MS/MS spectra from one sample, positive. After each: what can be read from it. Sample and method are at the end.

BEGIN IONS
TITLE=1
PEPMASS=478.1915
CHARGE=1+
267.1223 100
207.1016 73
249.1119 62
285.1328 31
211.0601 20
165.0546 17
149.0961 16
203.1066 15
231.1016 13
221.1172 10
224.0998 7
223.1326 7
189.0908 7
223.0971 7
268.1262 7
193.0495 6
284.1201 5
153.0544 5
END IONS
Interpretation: Ion C20H32NO12+, likely [M+NH4]+ of C20H28O12; structure open. (p = 0.98). Observed at 194 s.

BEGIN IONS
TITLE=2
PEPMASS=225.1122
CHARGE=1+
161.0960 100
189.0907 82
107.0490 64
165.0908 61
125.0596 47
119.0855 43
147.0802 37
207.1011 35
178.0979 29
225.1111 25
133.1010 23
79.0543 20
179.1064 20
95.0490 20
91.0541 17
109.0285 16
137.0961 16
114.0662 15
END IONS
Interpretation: The ion is C12H17O4+. (p = 1.00). Observed at 192 s.

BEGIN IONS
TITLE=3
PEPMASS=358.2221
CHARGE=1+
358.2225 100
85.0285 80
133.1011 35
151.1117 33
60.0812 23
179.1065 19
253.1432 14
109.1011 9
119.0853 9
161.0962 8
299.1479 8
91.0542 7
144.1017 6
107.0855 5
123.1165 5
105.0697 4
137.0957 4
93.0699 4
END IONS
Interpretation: acylcarnitine; CAR 11:2;O2; C18H31NO6; [M+H]+. Observed at 194 s.

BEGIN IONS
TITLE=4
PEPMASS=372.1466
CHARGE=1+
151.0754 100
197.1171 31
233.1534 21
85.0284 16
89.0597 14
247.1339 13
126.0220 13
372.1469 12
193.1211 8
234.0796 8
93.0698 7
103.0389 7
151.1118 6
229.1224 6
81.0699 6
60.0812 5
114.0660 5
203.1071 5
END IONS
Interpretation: Ion C17H26NO6S+, likely [M+H]+ of C17H25NO6S; structure open. Likely class: Benzopyrans. (p = 0.95). Observed at 196 s.
Structure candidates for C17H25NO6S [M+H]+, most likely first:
  Cc1c(O)cc2c(c1C)OC(C)(CCC(=O)NCCS(=O)(=O)O)CC2 (in silico) (21%)
  other (79%)

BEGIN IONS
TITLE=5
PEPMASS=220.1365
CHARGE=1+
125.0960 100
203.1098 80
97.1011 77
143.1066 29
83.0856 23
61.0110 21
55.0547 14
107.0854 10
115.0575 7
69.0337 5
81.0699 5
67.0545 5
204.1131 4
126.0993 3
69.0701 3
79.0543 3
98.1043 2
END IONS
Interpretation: The ion is C10H22NO2S+. Likely class: Lactones. (p = 0.96). Observed at 195 s.

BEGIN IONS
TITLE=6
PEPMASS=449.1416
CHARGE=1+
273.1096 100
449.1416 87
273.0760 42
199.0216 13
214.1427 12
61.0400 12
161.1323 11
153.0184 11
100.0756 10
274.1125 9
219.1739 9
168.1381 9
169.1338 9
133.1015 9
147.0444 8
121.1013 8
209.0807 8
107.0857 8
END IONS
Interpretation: Ion C20H26NaO10+, likely [M+Na]+ of C20H26O10; structure open. (p = 0.90). Observed at 194 s.

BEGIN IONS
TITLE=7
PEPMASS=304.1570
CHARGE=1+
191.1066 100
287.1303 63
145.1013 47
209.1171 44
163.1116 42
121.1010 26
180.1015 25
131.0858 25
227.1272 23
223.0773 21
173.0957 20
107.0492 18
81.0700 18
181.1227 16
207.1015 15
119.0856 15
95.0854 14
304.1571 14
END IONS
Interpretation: Precursor ion composition C14H26NO4S+; no structure assigned. Observed at 195 s.

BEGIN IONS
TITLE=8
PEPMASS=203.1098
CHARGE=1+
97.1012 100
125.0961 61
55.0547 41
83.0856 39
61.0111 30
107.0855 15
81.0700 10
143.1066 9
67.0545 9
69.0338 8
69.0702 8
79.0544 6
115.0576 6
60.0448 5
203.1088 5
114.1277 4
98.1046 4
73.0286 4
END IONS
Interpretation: The ion is C10H19O2S+. (p = 0.98). Observed at 196 s.

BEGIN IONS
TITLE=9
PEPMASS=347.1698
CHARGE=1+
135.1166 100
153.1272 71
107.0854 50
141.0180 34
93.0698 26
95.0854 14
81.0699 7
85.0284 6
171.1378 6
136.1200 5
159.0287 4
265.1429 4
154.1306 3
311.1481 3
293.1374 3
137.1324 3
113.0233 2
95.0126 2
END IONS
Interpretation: Ion C16H27O8+, likely [M+H]+ of C16H26O8; structure open. (p = 0.86). Observed at 192 s.

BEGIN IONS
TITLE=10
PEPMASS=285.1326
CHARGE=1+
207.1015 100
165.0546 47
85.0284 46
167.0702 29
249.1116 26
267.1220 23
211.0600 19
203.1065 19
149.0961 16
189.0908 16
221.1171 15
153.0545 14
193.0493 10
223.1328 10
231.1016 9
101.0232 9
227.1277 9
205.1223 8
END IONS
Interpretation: The ion is C14H21O6+. (p = 1.00). Observed at 194 s.

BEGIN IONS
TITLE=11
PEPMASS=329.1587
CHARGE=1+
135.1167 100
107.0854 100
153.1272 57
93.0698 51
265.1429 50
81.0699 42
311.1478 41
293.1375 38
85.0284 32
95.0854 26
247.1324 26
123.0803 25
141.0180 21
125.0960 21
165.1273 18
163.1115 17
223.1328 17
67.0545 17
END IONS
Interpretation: The ion is C16H25O7+. (p = 0.99). Observed at 192 s.

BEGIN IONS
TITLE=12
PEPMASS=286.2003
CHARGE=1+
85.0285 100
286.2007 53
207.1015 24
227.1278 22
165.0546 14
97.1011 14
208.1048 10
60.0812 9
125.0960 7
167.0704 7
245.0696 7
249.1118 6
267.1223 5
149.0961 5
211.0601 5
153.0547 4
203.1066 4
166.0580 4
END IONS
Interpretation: CAR 8:1, C15H27NO4, [M+H]+; acylcarnitine by its class-specific fragments. Observed at 193 s.

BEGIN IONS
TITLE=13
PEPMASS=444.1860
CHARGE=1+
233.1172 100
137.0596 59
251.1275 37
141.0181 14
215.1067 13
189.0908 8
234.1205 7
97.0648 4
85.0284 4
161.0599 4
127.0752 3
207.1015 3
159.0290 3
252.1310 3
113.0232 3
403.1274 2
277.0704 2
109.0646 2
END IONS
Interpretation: Ion C20H30NO10+, likely [M+NH4]+ of C20H26O10; structure open. Likely class: Organooxygen compounds. (p = 0.97). Observed at 194 s.
Structure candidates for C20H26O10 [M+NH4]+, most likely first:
  delta-CEHC glucuronide, Cc1cc(OC2OC(C(=O)O)C(O)C(O)C2O)cc2c1OC(C)(CCC(=O)O)CC2 (14%)
  other (86%)

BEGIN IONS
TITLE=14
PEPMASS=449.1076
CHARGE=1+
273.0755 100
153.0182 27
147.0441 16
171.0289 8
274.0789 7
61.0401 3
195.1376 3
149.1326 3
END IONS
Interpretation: The ion is C21H21O11+. Likely class: Flavonoids. (p = 0.98). Observed at 197 s.

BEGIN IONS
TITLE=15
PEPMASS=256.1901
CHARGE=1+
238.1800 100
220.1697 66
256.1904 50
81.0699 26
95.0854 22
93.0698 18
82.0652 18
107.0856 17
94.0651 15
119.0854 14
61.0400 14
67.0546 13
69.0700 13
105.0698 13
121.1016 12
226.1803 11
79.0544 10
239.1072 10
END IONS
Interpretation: The ion is C14H26NO3+. (p = 1.00). Observed at 192 s.

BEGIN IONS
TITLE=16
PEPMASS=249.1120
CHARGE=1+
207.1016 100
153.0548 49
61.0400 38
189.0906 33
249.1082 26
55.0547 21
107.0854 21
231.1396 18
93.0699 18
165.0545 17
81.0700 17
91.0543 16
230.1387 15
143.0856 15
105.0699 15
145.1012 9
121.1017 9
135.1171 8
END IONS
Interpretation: The ion is C14H17O4+. (p = 1.00). Observed at 195 s.

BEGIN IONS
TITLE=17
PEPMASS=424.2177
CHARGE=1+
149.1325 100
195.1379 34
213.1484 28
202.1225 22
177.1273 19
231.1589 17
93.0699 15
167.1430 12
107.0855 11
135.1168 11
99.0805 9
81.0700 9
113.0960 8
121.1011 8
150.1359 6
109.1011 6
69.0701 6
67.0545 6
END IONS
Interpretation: The ion is C18H34NO10+. (p = 1.00). Observed at 199 s.

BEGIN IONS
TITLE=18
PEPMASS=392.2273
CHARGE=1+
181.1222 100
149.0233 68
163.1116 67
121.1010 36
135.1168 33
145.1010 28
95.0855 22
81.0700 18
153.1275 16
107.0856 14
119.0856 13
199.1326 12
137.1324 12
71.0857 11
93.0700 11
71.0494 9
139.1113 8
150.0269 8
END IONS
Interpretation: Ion C18H34NO8+, likely [M+NH4]+ of C18H30O8; structure open. (p = 0.98). Observed at 194 s.

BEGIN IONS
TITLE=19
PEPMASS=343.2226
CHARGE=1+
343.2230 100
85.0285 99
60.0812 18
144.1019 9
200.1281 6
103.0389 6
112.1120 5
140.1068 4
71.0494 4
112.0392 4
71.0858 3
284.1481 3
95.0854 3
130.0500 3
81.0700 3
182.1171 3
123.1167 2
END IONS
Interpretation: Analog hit: CAR 8:1 | [M+H]+ | delta +57.0215 | +C2H3NO. So [M+H]+ of C17H30N2O5. The formula is firmer than the structure. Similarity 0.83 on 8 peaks. Observed at 196 s.

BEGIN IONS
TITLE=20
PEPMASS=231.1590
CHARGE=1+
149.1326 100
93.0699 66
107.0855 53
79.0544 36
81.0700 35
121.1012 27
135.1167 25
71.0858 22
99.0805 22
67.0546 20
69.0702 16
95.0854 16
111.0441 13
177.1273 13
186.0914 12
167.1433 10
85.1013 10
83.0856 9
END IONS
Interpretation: The ion is C12H23O4+. Likely class: Fatty Acyls. (p = 1.00). Observed at 198 s.

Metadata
Source: Homo sapiens
Acquired on: Q Exactive
Preparation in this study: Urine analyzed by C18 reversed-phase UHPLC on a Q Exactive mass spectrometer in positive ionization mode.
Study design: Urine metabolomics of children and adolescents comparing healthy participants with those with type 1 diabetes. Untargeted LC-MS/MS profiling of urine samples, with solvent blanks, washes and standard mixes as controls.
Method: C18 RP-UHPLC positive mode, Q Exactive
Material: urine
Clinical group: type 1 diabetes
Title: SEED Grants - - Urine
Tags: GNPS, Urine, SEED Grants, Metabolomics
